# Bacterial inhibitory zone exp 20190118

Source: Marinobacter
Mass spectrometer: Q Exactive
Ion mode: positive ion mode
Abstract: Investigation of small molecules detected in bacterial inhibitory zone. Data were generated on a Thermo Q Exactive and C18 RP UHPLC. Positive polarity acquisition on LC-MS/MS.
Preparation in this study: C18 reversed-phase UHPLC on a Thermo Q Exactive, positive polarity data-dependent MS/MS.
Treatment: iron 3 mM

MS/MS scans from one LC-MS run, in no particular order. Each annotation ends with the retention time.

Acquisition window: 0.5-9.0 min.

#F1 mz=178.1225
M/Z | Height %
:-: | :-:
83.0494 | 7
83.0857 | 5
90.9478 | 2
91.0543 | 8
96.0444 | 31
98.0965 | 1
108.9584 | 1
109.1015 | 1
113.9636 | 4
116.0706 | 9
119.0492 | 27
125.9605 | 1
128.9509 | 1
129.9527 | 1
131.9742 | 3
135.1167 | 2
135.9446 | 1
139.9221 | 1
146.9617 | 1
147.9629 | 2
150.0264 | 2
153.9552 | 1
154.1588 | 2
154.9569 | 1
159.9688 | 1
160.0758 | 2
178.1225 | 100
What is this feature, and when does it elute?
Ion formula C11H16NO+; adduct and structure open. RT = 1.40 min.
Annotated peaks: 178.1225: precursor; 135.1167: C10H15+; 119.0492: C8H7O+; 109.1015: C8H13+; 96.0444: C5H6NO+; 91.0543: C7H7+; 83.0857: C6H11+; 83.0494: C5H7O+

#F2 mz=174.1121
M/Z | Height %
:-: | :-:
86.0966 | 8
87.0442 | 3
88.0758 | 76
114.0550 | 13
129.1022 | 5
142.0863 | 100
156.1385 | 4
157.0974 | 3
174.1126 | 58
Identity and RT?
C8H16NO3+; most likely C8H15NO3 as [M+H]+. No structure assigned. RT = 0.82 min.
Annotated peaks: 174.1126: precursor; 142.0863: C7H12NO2+; 114.0550: C5H8NO2+; 88.0758: C4H10NO+; 86.0966: C5H12N+
Chance of each structure for C8H15NO3 [M+H]+: 3-methoxy-1-morpholin-4-ylpropan-1-one, COCCC(=O)N1CCOCC1 45%; none of these 55%

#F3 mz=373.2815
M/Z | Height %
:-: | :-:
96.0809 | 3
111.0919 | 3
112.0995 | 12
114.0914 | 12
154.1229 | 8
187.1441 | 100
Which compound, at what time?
Ion formula C18H37N4O4+; adduct and structure open. RT = 0.80 min.
Annotated peaks: 187.1441: C9H19N2O2+; 154.1229: C9H16NO+; 114.0914: C6H12NO+

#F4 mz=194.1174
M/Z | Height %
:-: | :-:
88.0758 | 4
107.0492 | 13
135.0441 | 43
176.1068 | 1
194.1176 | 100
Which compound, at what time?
Ion formula C11H16NO2+; adduct and structure open. RT = 0.53 min.
Annotated peaks: 194.1176: precursor; 135.0441: C8H7O2+; 107.0492: C7H7O+; 88.0758: C4H10NO+

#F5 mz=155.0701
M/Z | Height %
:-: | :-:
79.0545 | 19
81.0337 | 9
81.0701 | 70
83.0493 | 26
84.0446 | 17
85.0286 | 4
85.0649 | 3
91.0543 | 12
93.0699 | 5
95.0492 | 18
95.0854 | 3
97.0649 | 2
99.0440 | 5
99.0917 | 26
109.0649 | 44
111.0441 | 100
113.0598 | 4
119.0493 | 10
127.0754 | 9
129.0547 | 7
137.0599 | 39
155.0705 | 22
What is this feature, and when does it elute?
Ion formula C8H11O3+; adduct and structure open. RT = 0.59 min.
Annotated peaks: 155.0705: precursor; 137.0599: C8H9O2+; 129.0547: C6H9O3+; 127.0754: C7H11O2+; 119.0493: C8H7O+; 113.0598: C6H9O2+; 111.0441: C6H7O2+; 109.0649: C7H9O+; 99.0440: C5H7O2+; 95.0492: C6H7O+; 93.0699: C7H9+; 91.0543: C7H7+; 85.0286: C4H5O2+; 83.0493: C5H7O+; 81.0701: C6H9+; 81.0337: C5H5O+; 79.0545: C6H7+

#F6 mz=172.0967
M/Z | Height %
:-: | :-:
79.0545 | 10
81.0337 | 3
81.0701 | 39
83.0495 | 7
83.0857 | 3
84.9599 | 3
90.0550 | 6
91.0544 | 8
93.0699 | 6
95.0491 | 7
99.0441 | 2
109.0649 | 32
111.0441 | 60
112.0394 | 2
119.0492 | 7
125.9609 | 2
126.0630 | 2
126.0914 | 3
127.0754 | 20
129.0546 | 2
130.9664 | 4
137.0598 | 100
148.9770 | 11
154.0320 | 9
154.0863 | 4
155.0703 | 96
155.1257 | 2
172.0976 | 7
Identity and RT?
Ion formula C8H14NO3+; adduct and structure open. RT = 0.60 min.
Annotated peaks: 172.0976: precursor; 155.0703: C8H11O3+; 137.0598: C8H9O2+; 127.0754: C7H11O2+; 119.0492: C8H7O+; 111.0441: C6H7O2+; 109.0649: C7H9O+; 95.0491: C6H7O+; 93.0699: C7H9+; 91.0544: C7H7+; 83.0495: C5H7O+; 81.0701: C6H9+; 79.0545: C6H7+

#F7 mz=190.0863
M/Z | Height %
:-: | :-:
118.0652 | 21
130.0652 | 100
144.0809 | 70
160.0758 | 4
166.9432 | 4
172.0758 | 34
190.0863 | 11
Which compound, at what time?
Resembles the [M+H]+ spectrum of Indolelactic acid (O=C(O)C(O)Cc1c[nH]c2ccccc12, m/z 206.0812); the precursor differs by -O. That gives C11H11NO2 ([M+H]+). The formula is firmer than the structure. RT = 1.04 min.
Annotated peaks: 190.0863: precursor; 172.0758: C11H10NO+; 160.0758: C10H10NO+; 144.0809: C10H10N+; 130.0652: C9H8N+; 118.0652: C8H8N+

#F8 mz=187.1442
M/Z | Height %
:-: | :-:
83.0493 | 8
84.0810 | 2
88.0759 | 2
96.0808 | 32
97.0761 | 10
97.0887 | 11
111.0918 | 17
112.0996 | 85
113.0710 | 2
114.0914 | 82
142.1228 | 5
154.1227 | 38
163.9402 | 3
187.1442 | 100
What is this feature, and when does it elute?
C9H19N2O2+; most likely C9H18N2O2 as [M+H]+. No structure assigned. RT = 1.04 min.
Annotated peaks: 187.1442: precursor; 142.1228: C8H16NO+; 114.0914: C6H12NO+; 111.0918: C6H11N2+; 97.0761: C5H9N2+; 96.0808: C6H10N+; 83.0493: C5H7O+

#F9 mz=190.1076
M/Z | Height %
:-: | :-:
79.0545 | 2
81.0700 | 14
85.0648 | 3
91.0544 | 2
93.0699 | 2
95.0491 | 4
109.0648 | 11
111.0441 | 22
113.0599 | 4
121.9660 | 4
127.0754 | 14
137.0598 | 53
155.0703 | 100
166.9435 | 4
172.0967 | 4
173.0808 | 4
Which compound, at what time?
Ion formula C8H16NO4+; adduct and structure open. RT = 0.59 min.
Annotated peaks: 155.0703: C8H11O3+; 137.0598: C8H9O2+; 127.0754: C7H11O2+; 111.0441: C6H7O2+; 109.0648: C7H9O+; 81.0700: C6H9+

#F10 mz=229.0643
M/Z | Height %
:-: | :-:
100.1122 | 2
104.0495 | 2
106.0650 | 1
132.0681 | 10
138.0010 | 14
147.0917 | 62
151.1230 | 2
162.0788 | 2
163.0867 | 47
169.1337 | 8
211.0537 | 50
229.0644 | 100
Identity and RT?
C9H13N2O3S+; most likely C9H12N2O3S as [M+H]+. No structure assigned. RT = 0.53 min.
Annotated peaks: 229.0644: precursor; 211.0537: C9H11N2O2S+; 163.0867: C9H11N2O+; 147.0917: C9H11N2+; 138.0010: C6H4NOS+; 132.0681: C8H8N2+•

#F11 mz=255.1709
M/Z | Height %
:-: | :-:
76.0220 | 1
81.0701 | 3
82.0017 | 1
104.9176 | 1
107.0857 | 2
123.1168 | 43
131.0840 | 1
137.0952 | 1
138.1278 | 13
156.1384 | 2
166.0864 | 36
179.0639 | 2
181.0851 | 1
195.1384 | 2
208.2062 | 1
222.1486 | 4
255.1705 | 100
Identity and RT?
C13H23N2O3+; most likely C13H22N2O3 as [M+H]+. No structure assigned. Likely class: Piperidines. RT = 1.45 min.
Annotated peaks: 255.1705: precursor; 195.1384: C12H19O2+; 166.0864: C9H12NO2+; 156.1384: C9H18NO+; 138.1278: C9H16N+; 123.1168: C9H15+; 81.0701: C6H9+
Chance of each structure for C13H22N2O3 [M+H]+: CC1(C)CC(N2C(=O)CCC2=O)CC(C)(C)N1O 50%; CC1(C)CC(NC(=O)C=CC=O)CC(C)(C)N1O 4%; none of these 46%

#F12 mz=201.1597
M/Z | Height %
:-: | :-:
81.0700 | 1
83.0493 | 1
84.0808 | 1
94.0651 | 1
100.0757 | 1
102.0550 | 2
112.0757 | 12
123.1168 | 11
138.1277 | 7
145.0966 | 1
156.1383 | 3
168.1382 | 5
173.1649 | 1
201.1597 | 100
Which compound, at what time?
Ion formula C10H21N2O2+; adduct and structure open. RT = 0.72 min.
Annotated peaks: 201.1597: precursor; 173.1649: C9H21N2O+; 156.1383: C9H18NO+; 145.0966: C6H13N2O2+; 138.1277: C9H16N+; 123.1168: C9H15+; 112.0757: C6H10NO+; 102.0550: C4H8NO2+; 100.0757: C5H10NO+; 94.0651: C6H8N+; 84.0808: C5H10N+; 83.0493: C5H7O+; 81.0700: C6H9+

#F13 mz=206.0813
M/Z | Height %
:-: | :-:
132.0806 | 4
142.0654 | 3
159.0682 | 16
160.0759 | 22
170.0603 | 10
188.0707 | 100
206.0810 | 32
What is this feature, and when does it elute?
C11H12NO3+; most likely C11H11NO3 as [M+H]+. No structure assigned. RT = 0.93 min.
Annotated peaks: 206.0810: precursor; 188.0707: C11H10NO2+; 170.0603: C11H8NO+; 160.0759: C10H10NO+; 159.0682: C10H9NO+•

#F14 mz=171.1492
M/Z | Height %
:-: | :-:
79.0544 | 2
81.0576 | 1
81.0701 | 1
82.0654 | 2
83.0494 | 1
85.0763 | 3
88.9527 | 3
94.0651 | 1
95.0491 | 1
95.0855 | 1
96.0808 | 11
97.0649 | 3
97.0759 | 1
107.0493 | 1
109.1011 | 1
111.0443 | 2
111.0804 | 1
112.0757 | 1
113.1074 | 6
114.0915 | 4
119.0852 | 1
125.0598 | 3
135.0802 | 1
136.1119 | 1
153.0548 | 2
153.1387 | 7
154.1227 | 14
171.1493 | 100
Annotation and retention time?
C9H19N2O+; most likely C9H18N2O as [M+H]+. No structure assigned. RT = 0.53 min.
Annotated peaks: 171.1493: precursor; 154.1227: C9H16NO+; 153.1387: C9H17N2+; 136.1119: C9H14N+; 114.0915: C6H12NO+; 113.1074: C6H13N2+; 112.0757: C6H10NO+; 111.0804: C7H11O+; 109.1011: C8H13+; 97.0759: C5H9N2+; 97.0649: C6H9O+; 96.0808: C6H10N+; 95.0855: C7H11+; 94.0651: C6H8N+; 85.0763: C4H9N2+; 83.0494: C5H7O+; 82.0654: C5H8N+; 81.0701: C6H9+; 79.0544: C6H7+

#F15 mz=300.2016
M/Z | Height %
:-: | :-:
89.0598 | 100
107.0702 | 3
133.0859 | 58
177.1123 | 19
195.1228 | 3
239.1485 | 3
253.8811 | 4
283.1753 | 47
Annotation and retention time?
[M+NH4]+ of C12H26O7: Hexaethylene glycol, OCCOCCOCCOCCOCCOCCO. Likely class: Organooxygen compounds. RT = 1.56 min.
Annotated peaks: 283.1753: C12H27O7+; 133.0859: C6H13O3+ (*CCOCCOCCO); 89.0598: C4H9O2+ (*CCOCCO)
Chance of each structure for C12H26O7 [M+NH4]+: Hexaethylene glycol, OCCOCCOCCOCCOCCOCCO 95%; none of these 5%

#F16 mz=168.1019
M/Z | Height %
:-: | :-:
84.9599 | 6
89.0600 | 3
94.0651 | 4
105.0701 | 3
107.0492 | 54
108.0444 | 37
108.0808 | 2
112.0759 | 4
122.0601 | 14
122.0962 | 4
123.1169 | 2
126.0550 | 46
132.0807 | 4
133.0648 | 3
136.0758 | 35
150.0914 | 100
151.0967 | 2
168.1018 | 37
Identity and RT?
C9H14NO2+; most likely C9H13NO2 as [M+H]+. No structure assigned. RT = 0.62 min.
Annotated peaks: 168.1018: precursor; 150.0914: C9H12NO+; 136.0758: C8H10NO+; 132.0807: C9H10N+; 126.0550: C6H8NO2+; 122.0962: C8H12N+; 122.0601: C7H8NO+; 108.0444: C6H6NO+; 107.0492: C7H7O+

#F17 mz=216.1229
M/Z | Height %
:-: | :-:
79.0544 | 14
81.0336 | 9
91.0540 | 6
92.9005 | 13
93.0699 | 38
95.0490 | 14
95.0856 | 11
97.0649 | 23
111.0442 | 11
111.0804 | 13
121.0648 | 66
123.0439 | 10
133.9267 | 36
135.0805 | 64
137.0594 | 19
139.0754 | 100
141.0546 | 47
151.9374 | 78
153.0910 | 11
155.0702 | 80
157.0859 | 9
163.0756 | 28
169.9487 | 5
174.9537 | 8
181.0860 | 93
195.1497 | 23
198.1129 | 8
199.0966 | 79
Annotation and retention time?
C10H18NO4+; most likely C10H14O4 as [M+NH4]+. No structure assigned. RT = 1.59 min.
Annotated peaks: 199.0966: C10H15O4+; 198.1129: C10H16NO3+; 181.0860: C10H13O3+; 163.0756: C10H11O2+; 157.0859: C8H13O3+; 155.0702: C8H11O3+; 153.0910: C9H13O2+; 141.0546: C7H9O3+; 139.0754: C8H11O2+; 137.0594: C8H9O2+; 135.0805: C9H11O+; 123.0439: C7H7O2+; 121.0648: C8H9O+; 111.0804: C7H11O+; 111.0442: C6H7O2+; 97.0649: C6H9O+; 95.0856: C7H11+; 95.0490: C6H7O+; 93.0699: C7H9+; 91.0540: C7H7+; 81.0336: C5H5O+; 79.0544: C6H7+

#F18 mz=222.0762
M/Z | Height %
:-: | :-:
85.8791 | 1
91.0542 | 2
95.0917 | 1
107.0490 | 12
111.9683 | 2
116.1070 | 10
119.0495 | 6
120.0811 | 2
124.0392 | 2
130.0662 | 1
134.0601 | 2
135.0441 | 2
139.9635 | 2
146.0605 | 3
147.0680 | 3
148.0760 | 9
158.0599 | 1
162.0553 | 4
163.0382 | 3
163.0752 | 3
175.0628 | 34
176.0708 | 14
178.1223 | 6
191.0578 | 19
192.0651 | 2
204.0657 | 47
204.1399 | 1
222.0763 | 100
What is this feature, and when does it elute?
C11H12NO4+; most likely C11H11NO4 as [M+H]+. No structure assigned. RT = 1.50 min.
Annotated peaks: 222.0763: precursor; 204.0657: C11H10NO3+; 192.0651: C10H10NO3+; 191.0578: C10H9NO3+•; 176.0708: C10H10NO2+; 175.0628: C10H9NO2+•; 163.0752: C10H11O2+; 163.0382: C9H7O3+; 162.0553: C9H8NO2+; 148.0760: C9H10NO+; 146.0605: C9H8NO+; 135.0441: C8H7O2+; 119.0495: C8H7O+; 107.0490: C7H7O+; 91.0542: C7H7+

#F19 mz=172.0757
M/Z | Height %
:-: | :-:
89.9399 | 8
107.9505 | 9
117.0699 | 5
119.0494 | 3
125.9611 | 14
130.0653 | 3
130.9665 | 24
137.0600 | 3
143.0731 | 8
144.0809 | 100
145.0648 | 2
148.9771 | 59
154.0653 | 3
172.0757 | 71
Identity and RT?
Ion formula C11H10NO+; adduct and structure open. RT = 1.04 min.
Annotated peaks: 172.0757: precursor; 144.0809: C10H10N+; 117.0699: C9H9+

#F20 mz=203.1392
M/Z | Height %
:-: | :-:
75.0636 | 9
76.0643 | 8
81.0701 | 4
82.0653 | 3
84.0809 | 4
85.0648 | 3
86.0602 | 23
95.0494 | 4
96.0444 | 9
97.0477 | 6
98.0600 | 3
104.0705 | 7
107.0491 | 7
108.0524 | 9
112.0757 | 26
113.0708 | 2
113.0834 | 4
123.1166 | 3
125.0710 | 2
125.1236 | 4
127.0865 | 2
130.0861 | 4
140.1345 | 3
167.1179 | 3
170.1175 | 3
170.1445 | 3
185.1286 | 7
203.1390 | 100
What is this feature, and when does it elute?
Ion formula C9H19N2O3+; adduct and structure open. RT = 0.64 min.
Annotated peaks: 203.1390: precursor; 185.1286: C9H17N2O2+; 167.1179: C9H15N2O+; 130.0861: C6H12NO2+; 127.0865: C6H11N2O+; 125.0710: C6H9N2O+; 113.0708: C5H9N2O+; 112.0757: C6H10NO+; 107.0491: C7H7O+; 104.0705: C4H10NO2+; 98.0600: C5H8NO+; 96.0444: C5H6NO+; 95.0494: C6H7O+; 86.0602: C4H8NO+; 85.0648: C5H9O+; 84.0809: C5H10N+; 82.0653: C5H8N+; 81.0701: C6H9+
